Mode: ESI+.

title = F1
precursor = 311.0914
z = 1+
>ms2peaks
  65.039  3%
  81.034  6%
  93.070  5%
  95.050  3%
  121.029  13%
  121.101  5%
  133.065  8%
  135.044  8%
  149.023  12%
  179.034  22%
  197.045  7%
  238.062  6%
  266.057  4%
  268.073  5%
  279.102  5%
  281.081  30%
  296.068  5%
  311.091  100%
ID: C18H15O5+; most likely C18H14O5 as [M+H]+. No structure assigned. Likely class: Flavonoids. Confidence 0.99. Collision energy 27.5.
Fragment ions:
- 65.039 = C5H5+
- 81.034 = C5H5O+
- 93.070 = C7H9+
- 95.050 = C6H7O+
- 121.029 = C7H5O2+ (loss of C11H10O3)
- 133.065 = C9H9O+ (loss of C9H6O4)
- 135.044 = C8H7O2+ (loss of C10H8O3)
- 149.023 = C8H5O3+ (loss of C10H10O2)
- 179.034 = C9H7O4+ (loss of C9H8O)
- 197.045 = C9H9O5+ (loss of C9H6)
- 238.062 = C15H10O3+•
- 266.057 = C16H10O4+•
- 268.073 = C16H12O4+•
- 281.081 = C17H13O4+ (loss of CH2O)
- 296.068 = C17H12O5+•
- 311.091 = C18H15O5+ precursor

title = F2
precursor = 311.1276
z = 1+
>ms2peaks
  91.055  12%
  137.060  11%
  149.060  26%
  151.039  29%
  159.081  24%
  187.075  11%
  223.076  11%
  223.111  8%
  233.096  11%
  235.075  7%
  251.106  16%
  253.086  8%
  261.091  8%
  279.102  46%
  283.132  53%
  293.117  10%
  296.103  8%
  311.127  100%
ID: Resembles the [M+H]+ spectrum of eupomatenoid 5 (CC=Cc1ccc2oc(-c3ccc(O)c(OC)c3)c(C)c2c1, m/z 295.1329); the precursor differs by +O. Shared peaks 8, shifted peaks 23. That gives C19H18O4 ([M+H]+). Treat the relationship as a lead only. Collision energy 27.5.
Fragment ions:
- 91.055 = C7H7+
- 137.060 = C8H9O2+ (loss of C11H10O2)
- 149.060 = C9H9O2+ (loss of C10H10O2)
- 151.039 = C8H7O3+ (loss of C11H12O)
- 159.081 = C11H11O+ (loss of C8H8O3)
- 187.075 = C12H11O2+ (loss of C7H8O2)
- 223.076 = C15H11O2+ (loss of C4H8O2)
- 223.111 = C16H15O+ (loss of C3H4O3)
- 235.075 = C16H11O2+ (loss of C3H8O2)
- 251.106 = C17H15O2+ (loss of C2H4O2)
- 253.086 = C16H13O3+ (loss of C3H6O)
- 279.102 = C18H15O3+ (loss of CH4O)
- 283.132 = C18H19O3+ (loss of CO)
- 311.127 = C19H19O4+ precursor

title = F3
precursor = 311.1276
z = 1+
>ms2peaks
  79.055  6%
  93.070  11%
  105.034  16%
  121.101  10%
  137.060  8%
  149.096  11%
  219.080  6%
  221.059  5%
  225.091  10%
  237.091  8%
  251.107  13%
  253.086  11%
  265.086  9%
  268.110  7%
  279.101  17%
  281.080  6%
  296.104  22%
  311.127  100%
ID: Composition C19H19O4+; not identified further. Confidence 0.92. Collision energy 27.5.
Fragment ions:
- 79.055 = C6H7+
- 93.070 = C7H9+
- 105.034 = C7H5O+
- 121.101 = C9H13+ (loss of C10H6O4)
- 137.060 = C8H9O2+ (loss of C11H10O2)
- 149.096 = C10H13O+ (loss of C9H6O3)
- 219.080 = C16H11O+ (loss of C3H8O3)
- 225.091 = C15H13O2+ (loss of C4H6O2)
- 237.091 = C16H13O2+ (loss of C3H6O2)
- 251.107 = C17H15O2+ (loss of C2H4O2)
- 253.086 = C16H13O3+ (loss of C3H6O)
- 265.086 = C17H13O3+ (loss of C2H6O)
- 268.110 = C17H16O3+•
- 279.101 = C18H15O3+ (loss of CH4O)
- 296.104 = C18H16O4+•
- 311.127 = C19H19O4+ precursor

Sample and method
Source given for the study: Callistemon rigidus
Acquired on: Q Exactive
Data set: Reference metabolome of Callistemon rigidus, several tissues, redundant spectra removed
